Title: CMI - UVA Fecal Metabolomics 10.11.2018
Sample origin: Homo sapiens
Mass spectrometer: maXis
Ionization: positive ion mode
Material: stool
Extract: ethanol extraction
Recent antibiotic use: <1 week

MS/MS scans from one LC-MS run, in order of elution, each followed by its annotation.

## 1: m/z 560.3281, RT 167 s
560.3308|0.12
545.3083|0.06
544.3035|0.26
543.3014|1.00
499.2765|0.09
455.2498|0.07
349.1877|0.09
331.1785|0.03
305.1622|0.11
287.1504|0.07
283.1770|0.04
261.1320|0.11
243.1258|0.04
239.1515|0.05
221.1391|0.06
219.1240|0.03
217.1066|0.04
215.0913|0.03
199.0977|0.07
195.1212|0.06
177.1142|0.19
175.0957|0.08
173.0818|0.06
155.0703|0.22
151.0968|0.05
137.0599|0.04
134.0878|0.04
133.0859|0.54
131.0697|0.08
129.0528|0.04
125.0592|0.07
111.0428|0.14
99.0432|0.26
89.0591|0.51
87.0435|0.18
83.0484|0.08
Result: C24H50NO13+; most likely C24H46O13 as [M+NH4]+. No structure assigned. Confidence 0.98.
Fragment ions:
  83.0484: C5H7O+
  87.0435: C4H7O2+
  89.0591: C4H9O2+
  99.0432: C5H7O2+
  125.0592: C7H9O2+
  131.0697: C6H11O3+
  133.0859: C6H13O3+
  137.0599: C8H9O2+
  151.0968: C6H15O4+
  155.0703: C8H11O3+
  173.0818: C8H13O4+
  175.0957: C8H15O4+
  177.1142: C11H15NO+•
  221.1391: C10H21O5+
  305.1622: C17H23NO4+•
  455.2498: C20H39O11+
  499.2765: C22H43O12+ (C2H7NO lost)
  543.3014: C24H47O13+ (NH3 lost)
  560.3308: precursor

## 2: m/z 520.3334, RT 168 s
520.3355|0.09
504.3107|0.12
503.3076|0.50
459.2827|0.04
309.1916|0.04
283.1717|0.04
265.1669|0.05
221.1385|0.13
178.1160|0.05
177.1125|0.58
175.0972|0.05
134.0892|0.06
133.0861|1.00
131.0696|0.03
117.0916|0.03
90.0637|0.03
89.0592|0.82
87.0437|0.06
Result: Tentative: undecaethylene glycol (C22H46O12, [M+NH4]+), OCCOCCOCCOCCOCCOCCOCCOCCOCCOCCOCCO, or a close isomer.
Fragment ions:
  87.0437: C4H7O2+
  89.0592: C4H9O2+
  131.0696: C6H11O3+
  133.0861: C6H13O3+
  175.0972: C8H15O4+
  177.1125: C8H17O4+
  221.1385: C10H21O5+
  503.3076: C22H47O12+ (NH3 lost)
  520.3355: precursor

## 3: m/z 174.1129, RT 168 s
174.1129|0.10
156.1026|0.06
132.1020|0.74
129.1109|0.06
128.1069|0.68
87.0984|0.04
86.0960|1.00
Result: Putatively N-acetyl-l-leucine (C8H15NO3, [M+H]+): CC(=O)NC(CC(C)C)C(=O)O A positional isomer or stereoisomer could give the same spectrum.
Fragment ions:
  86.0960: C5H12N+ (C3H4O3 lost)
  128.1069: C7H14NO+ (CH2O2 lost)
  132.1020: C6H14NO2+ (C2H2O lost)
  156.1026: C8H14NO2+ (H2O lost)
  174.1129: precursor

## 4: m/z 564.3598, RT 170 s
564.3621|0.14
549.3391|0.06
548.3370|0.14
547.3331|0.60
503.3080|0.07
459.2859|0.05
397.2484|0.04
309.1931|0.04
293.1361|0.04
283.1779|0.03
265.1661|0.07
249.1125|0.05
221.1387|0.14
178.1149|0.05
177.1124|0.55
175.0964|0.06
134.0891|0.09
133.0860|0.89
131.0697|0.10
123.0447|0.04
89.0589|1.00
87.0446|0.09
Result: [M+NH4]+ of C24H50O13: dodecaethylene glycol, OCCOCCOCCOCCOCCOCCOCCOCCOCCOCCOCCOCCO. Confidence 0.96.
Candidates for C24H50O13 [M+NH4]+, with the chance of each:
  dodecaethylene glycol, OCCOCCOCCOCCOCCOCCOCCOCCOCCOCCOCCOCCO: 0.96
  other: 0.04
Fragment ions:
  87.0446: C4H7O2+
  89.0589: C4H9O2+
  131.0697: C6H11O3+
  133.0860: C6H13O3+
  175.0964: C8H15O4+
  177.1124: C8H17O4+
  221.1387: C10H21O5+
  249.1125: C14H17O4+
  503.3080: C22H47O12+ (C2H7NO lost)
  547.3331: C24H51O13+ (NH3 lost)
  564.3621: precursor

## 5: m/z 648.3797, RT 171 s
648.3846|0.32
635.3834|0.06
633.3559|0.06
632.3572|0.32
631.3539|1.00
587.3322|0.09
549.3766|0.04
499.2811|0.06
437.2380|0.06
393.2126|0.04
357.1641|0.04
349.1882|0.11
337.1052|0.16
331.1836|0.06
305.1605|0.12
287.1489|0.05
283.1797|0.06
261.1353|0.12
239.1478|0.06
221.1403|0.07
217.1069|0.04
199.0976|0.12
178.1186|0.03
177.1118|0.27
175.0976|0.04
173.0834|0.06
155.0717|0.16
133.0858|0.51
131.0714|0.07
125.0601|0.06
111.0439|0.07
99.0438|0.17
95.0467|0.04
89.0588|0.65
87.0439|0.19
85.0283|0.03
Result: C28H58NO15+; most likely C28H54O15 as [M+NH4]+. No structure assigned. Confidence 0.93.
Candidates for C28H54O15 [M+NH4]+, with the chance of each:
  OCCOCCOCCOCCOCCOCCOC1COC2C(OCCOCCOCCOCCOCCO)COC12 (in silico): 0.08
  O=C(O)CCCCC(=O)OCCOCCOCCOCCOCCOCCOCCOCCOCCOCCOCCO: 0.05
  other: 0.87
Fragment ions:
  87.0439: C4H7O2+
  89.0588: C4H9O2+
  99.0438: C5H7O2+
  111.0439: C6H7O2+
  125.0601: C7H9O2+
  133.0858: C6H13O3+
  177.1118: C8H17O4+
  217.1069: C10H17O5+
  261.1353: C15H19NO3+•
  287.1489: C14H23O6+
  305.1605: C14H25O7+
  349.1882: C19H27NO5+•
  631.3539: C28H55O15+ (NH3 lost)
  648.3846: precursor

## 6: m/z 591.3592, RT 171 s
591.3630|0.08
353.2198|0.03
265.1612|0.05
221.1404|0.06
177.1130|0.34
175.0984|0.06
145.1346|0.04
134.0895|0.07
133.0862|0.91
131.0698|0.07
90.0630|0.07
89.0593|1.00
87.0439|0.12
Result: [M+H]+ of C26H54O14: HO-PEG13-OH, OCCOCCOCCOCCOCCOCCOCCOCCOCCOCCOCCOCCOCCO. Confidence 0.93.
Candidates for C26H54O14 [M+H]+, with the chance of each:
  HO-PEG13-OH, OCCOCCOCCOCCOCCOCCOCCOCCOCCOCCOCCOCCOCCO: 0.93
  other: 0.07
Fragment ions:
  87.0439: C4H7O2+
  89.0593: C4H9O2+
  131.0698: C6H11O3+
  133.0862: C6H13O3+
  177.1130: C8H17O4+
  591.3630: precursor

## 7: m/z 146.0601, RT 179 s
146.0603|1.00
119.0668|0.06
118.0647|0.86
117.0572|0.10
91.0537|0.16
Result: The ion is C9H8NO+. Confidence 1.00.
Fragment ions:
  91.0537: C7H7+ (C2HNO lost)
  117.0572: C8H7N+•
  118.0647: C8H8N+ (CO lost)
  146.0603: precursor

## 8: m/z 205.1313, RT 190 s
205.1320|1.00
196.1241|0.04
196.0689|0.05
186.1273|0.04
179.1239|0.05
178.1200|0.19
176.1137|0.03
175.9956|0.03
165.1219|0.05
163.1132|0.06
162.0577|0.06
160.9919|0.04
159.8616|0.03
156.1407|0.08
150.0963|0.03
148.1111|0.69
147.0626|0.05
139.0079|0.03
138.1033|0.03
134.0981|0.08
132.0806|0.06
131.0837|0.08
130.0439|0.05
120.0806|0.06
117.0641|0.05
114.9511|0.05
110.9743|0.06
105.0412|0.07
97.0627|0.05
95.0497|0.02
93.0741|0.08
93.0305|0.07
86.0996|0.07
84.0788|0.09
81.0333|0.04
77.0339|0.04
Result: C10H18N2NaO+; most likely C10H18N2O as [M+Na]+. No structure assigned. This ion alone may not settle the call. Confidence 0.92.
Fragment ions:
  81.0333: C5H5O+
  93.0305: C4H6NaO+
  97.0627: C4H10NaO+
  120.0806: C8H10N+ (C2H8NNaO lost)
  132.0806: C9H10N+ (CH8NNaO lost)
  148.1111: C10H14N+ (H4NNaO lost)
  178.1200: C9H17NNaO+ (HCN lost)
  205.1320: precursor
